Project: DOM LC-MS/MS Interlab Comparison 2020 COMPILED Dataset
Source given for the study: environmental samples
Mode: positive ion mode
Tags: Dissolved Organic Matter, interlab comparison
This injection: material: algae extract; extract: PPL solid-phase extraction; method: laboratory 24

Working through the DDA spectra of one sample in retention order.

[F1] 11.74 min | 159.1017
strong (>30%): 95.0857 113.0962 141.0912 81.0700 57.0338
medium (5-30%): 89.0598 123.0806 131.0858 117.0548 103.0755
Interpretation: Likely formula C8H14O3 ([M+H]+, ion C8H15O3+).
Peak formulas, by exact mass: 141.0912 = C8H13O2+ loss of H2O | 123.0806 = C8H11O+ loss of 2 H2O | 117.0548 = C5H9O3+ loss of C3H6 | 113.0962 = C7H13O+ loss of CH2O2 | 103.0755 = C5H11O2+ loss of C3H4O | 95.0857 = C7H11+ loss of CH2O2 + H2O | 89.0598 = C4H9O2+ loss of C4H6O | 81.0700 = C6H9+ loss of C2H6O3 | 57.0338 = C3H5O+

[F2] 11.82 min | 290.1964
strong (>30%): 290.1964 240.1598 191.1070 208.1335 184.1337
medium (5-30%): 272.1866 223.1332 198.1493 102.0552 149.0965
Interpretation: Likely formula C14H27NO5 ([M+H]+, ion C14H28NO5+).
Peak formulas, by exact mass: 290.1964 = precursor | 272.1866 = C14H26NO4+ loss of H2O | 240.1598 = C13H22NO3+ loss of CH6O2 | 223.1332 = C13H19O3+ loss of CH9NO2 | 208.1335 = C12H18NO2+ loss of C2H10O3 | 198.1493 = C11H20NO2+ loss of C3H8O3 | 191.1070 = C12H15O2+ loss of C2H13NO3 | 184.1337 = C10H18NO2+ | 149.0965 = C10H13O+ | 102.0552 = C4H8NO2+

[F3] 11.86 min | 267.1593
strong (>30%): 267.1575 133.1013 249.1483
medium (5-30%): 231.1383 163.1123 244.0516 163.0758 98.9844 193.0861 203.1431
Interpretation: Unknown.

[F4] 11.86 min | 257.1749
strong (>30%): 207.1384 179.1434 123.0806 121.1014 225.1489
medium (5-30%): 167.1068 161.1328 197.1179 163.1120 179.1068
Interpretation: Composition C14H25O4+; not identified further.
Peak formulas, by exact mass: 225.1489 = C13H21O3+ loss of CH4O | 207.1384 = C13H19O2+ loss of CH6O2 | 197.1179 = C11H17O3+ loss of C3H8O | 179.1434 = C12H19O+ loss of C2H6O3 | 179.1068 = C11H15O2+ loss of C3H10O2 | 167.1068 = C10H15O2+ loss of C4H10O2 | 163.1120 = C11H15O+ loss of C3H10O3 | 161.1328 = C12H17+ loss of C2H8O4 | 123.0806 = C8H11O+

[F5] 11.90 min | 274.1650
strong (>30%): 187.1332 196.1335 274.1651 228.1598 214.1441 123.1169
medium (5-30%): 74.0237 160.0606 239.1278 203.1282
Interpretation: Likely formula C13H23NO5 ([M+H]+, ion C13H24NO5+).
Peak formulas, by exact mass: 274.1651 = precursor | 239.1278 = C13H19O4+ loss of H2O + NH3 | 228.1598 = C12H22NO3+ loss of CH2O2 | 214.1441 = C11H20NO3+ loss of C2H4O2 | 203.1282 = C10H19O4+ loss of C3H5NO | 196.1335 = C11H18NO2+ loss of C2H6O3 | 187.1332 = C10H19O3+ loss of C3H5NO2 | 160.0606 = C6H10NO4+ | 123.1169 = C9H15+ | 74.0237 = C2H4NO2+

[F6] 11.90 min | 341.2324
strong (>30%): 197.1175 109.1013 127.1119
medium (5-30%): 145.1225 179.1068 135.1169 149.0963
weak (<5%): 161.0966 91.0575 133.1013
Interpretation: Composition C19H33O5+; not identified further.
Peak formulas, by exact mass: 197.1175 = C11H17O3+ | 179.1068 = C11H15O2+ | 161.0966 = C11H13O+ | 149.0963 = C10H13O+ | 145.1225 = C8H17O2+ | 135.1169 = C10H15+ | 127.1119 = C8H15O+ | 109.1013 = C8H13+

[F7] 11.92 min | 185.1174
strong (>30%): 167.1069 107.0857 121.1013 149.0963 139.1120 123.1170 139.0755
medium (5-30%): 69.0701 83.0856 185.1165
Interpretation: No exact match. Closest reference: Loliolide, CC1(C)CC(O)CC2(C)OC(=O)C=C12 ([M+H]+ 197.1172), shifted by -12.0000 (-C). Likely C10H16O3, observed as [M+H]+. The scaffold is a hypothesis.
Peak formulas, by exact mass: 185.1165 = precursor | 167.1069 = C10H15O2+ loss of H2O | 149.0963 = C10H13O+ loss of 2 H2O | 139.1120 = C9H15O+ loss of CH2O2 | 139.0755 = C8H11O2+ loss of C2H6O | 123.1170 = C9H15+ loss of CH2O3 | 107.0857 = C8H11+ loss of C2H6O3 | 83.0856 = C6H11+ | 69.0701 = C5H9+

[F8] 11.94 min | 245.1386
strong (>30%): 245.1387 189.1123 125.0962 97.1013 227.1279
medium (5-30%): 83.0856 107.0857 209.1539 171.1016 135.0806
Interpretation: Composition C12H21O5+; not identified further.
Peak formulas, by exact mass: 245.1387 = precursor | 227.1279 = C12H19O4+ loss of H2O | 189.1123 = C9H17O4+ loss of C3H4O | 171.1016 = C9H15O3+ loss of C3H6O2 | 135.0806 = C9H11O+ | 125.0962 = C8H13O+ | 107.0857 = C8H11+ | 97.1013 = C7H13+ | 83.0856 = C6H11+

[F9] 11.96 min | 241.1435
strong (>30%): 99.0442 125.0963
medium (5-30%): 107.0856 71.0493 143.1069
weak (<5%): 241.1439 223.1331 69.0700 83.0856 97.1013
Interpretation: Likely formula C13H20O4 ([M+H]+, ion C13H21O4+).
Chance of each structure for C13H20O4 [M+H]+: 6,6-dimethylundecane-2,5,7,10-tetrone, CC(=O)CCC(=O)C(C)(C)C(=O)CCC(C)=O (in silico) 0.13 | tridecane-2,5,9,12-tetrone, CC(=O)CCC(=O)CCCC(=O)CCC(C)=O 0.08 | CC12CCC3(OO1)C(C)(C)CCC(=O)C3(C)O2 0.03 | other 0.76
Peak formulas, by exact mass: 241.1439 = precursor | 223.1331 = C13H19O3+ loss of H2O | 143.1069 = C8H15O2+ loss of C5H6O2 | 125.0963 = C8H13O+ | 107.0856 = C8H11+ | 99.0442 = C5H7O2+ | 71.0493 = C4H7O+

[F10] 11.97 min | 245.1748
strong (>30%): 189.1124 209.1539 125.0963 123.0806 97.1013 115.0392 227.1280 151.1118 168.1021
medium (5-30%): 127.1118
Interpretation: Formula C13H24O4 ([M+H]+), rings plus double bonds: 2. No structure assigned.
Peak formulas, by exact mass: 209.1539 = C13H21O2+ loss of 2 H2O | 189.1124 = C9H17O4+ loss of C4H8 | 151.1118 = C10H15O+ loss of C3H10O3 | 127.1118 = C8H15O+ | 125.0963 = C8H13O+ | 123.0806 = C8H11O+ | 115.0392 = C5H7O3+ | 97.1013 = C7H13+

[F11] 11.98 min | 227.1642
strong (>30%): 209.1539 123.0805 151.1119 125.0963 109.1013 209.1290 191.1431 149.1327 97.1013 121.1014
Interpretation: Likely formula C13H22O3 ([M+H]+, ion C13H23O3+).
Chance of each structure for C13H22O3 [M+H]+: 6,6-dimethyl-2,5,10-undecanetrione, CC(=O)CCCC(C)(C)C(=O)CCC(C)=O 0.18 | other 0.82
Peak formulas, by exact mass: 209.1539 = C13H21O2+ loss of H2O | 191.1431 = C13H19O+ loss of 2 H2O | 151.1119 = C10H15O+ loss of C3H8O2 | 149.1327 = C11H17+ loss of C2H6O3 | 125.0963 = C8H13O+ | 123.0805 = C8H11O+ | 109.1013 = C8H13+ | 97.1013 = C7H13+

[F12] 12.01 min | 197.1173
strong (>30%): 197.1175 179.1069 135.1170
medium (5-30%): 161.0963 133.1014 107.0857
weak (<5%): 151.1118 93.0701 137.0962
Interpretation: Putatively Loliolide (C11H16O3, [M+H]+): O=C1C=C2C(C)(C)CC(O)CC2(C)O1 Isomers are not excluded. Compound class: Organoheterocyclic compounds > Benzofurans.
Peak formulas, by exact mass: 197.1175 = precursor | 179.1069 = C11H15O2+ loss of H2O | 161.0963 = C11H13O+ loss of 2 H2O | 151.1118 = C10H15O+ loss of CH2O2 | 137.0962 = C9H13O+ loss of C2H4O2 | 135.1170 = C10H15+ loss of CH2O3 | 133.1014 = C10H13+ loss of CH2O2 + H2O | 107.0857 = C8H11+ loss of C3H6O3 | 93.0701 = C7H9+

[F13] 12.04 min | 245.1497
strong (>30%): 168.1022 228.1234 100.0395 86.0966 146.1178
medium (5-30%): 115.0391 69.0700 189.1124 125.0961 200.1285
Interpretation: Likely formula C11H20N2O4 ([M+H]+, ion C11H21N2O4+). Class: Carboxylic acids and derivatives.
Peak formulas, by exact mass: 228.1234 = C11H18NO4+ loss of NH3 | 200.1285 = C10H18NO3+ loss of CH3NO | 189.1124 = C9H17O4+ loss of C2H4N2 | 168.1022 = C9H14NO2+ loss of C2H7NO2 | 146.1178 = C7H16NO2+ loss of C4H5NO2 | 125.0961 = C8H13O+ | 115.0391 = C5H7O3+ | 100.0395 = C4H6NO2+ | 86.0966 = C5H12N+ | 69.0700 = C5H9+

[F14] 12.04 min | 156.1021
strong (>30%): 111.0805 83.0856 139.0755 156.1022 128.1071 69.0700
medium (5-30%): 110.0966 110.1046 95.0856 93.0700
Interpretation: Composition C8H14NO2+; not identified further.
Peak formulas, by exact mass: 156.1022 = precursor | 139.0755 = C8H11O2+ loss of NH3 | 128.1071 = C7H14NO+ loss of CO | 111.0805 = C7H11O+ loss of CH3NO | 110.0966 = C7H12N+ loss of CH2O2 | 95.0856 = C7H11+ loss of CH3NO2 | 93.0700 = C7H9+ loss of CH5NO2 | 83.0856 = C6H11+ loss of C2H3NO2 | 69.0700 = C5H9+ loss of C3H5NO2

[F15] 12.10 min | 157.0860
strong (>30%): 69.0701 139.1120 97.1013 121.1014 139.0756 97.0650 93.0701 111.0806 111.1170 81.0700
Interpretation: Composition C8H13O3+; not identified further.
Peak formulas, by exact mass: 139.0756 = C8H11O2+ loss of H2O | 111.0806 = C7H11O+ loss of CH2O2 | 97.0650 = C6H9O+ loss of C2H4O2 | 93.0701 = C7H9+ loss of CH2O2 + H2O | 81.0700 = C6H9+ loss of C2H4O3 | 69.0701 = C5H9+ loss of C3H4O3

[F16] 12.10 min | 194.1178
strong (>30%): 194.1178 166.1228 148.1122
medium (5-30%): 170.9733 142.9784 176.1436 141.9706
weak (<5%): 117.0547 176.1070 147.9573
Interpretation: Composition C11H16NO2+; not identified further. This ion alone may not settle the call.
Peak formulas, by exact mass: 194.1178 = precursor | 176.1070 = C11H14NO+ loss of H2O | 166.1228 = C10H16NO+ loss of CO | 148.1122 = C10H14N+ loss of CH2O2

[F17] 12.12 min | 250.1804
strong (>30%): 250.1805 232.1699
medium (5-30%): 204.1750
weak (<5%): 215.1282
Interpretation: Likely formula C15H23NO2 ([M+H]+, ion C15H24NO2+).
Chance of each structure for C15H23NO2 [M+H]+: 10-pyridin-3-yldecanoic acid, O=C(O)CCCCCCCCCc1cccnc1 0.08 | 10-pyridin-2-yldecanoic acid, O=C(O)CCCCCCCCCc1ccccn1 0.04 | other 0.88
Peak formulas, by exact mass: 250.1805 = precursor | 232.1699 = C15H22NO+ loss of H2O | 204.1750 = C14H22N+ loss of CH2O2

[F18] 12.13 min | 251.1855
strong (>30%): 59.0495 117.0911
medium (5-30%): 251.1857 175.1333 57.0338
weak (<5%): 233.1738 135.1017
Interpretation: Likely formula C12H26O5 ([M+H]+, ion C12H27O5+). Class: Organooxygen compounds.
Chance of each structure for C12H26O5 [M+H]+: Tetrapropylene glycol, CC(O)COC(C)COC(C)COC(C)CO 0.54 | CC(O)COCC(C)OC(C)COCC(C)O 0.07 | 1-[2-[2-(2-hydroxypropoxy)propoxy]propoxy]propan-2-ol, CC(O)COCC(C)OCC(C)OCC(C)O 0.06 | 3-[3-[3-(3-hydroxypropoxy)propoxy]propoxy]propan-1-ol, OCCCOCCCOCCCOCCCO 0.04 | other 0.29
Peak formulas, by exact mass: 251.1857 = precursor | 175.1333 = C9H19O3+ loss of C3H8O2 | 117.0911 = C6H13O2+ | 59.0495 = C3H7O+ | 57.0338 = C3H5O+

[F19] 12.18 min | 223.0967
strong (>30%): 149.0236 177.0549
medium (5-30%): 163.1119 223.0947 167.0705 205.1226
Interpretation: Composition C12H15O4+; not identified further.
Peak formulas, by exact mass: 223.0947 = precursor | 177.0549 = C10H9O3+ loss of C2H6O | 167.0705 = C9H11O3+ loss of C3H4O | 149.0236 = C8H5O3+ loss of C4H10O

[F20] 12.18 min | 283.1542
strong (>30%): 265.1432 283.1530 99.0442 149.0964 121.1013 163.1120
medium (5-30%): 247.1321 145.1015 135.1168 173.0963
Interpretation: The ion is best explained as C15H23O5+.
Peak formulas, by exact mass: 283.1530 = precursor | 265.1432 = C15H21O4+ loss of H2O | 173.0963 = C12H13O+ | 163.1120 = C11H15O+ | 149.0964 = C10H13O+ | 145.1015 = C11H13+ | 135.1168 = C10H15+ | 99.0442 = C5H7O2+
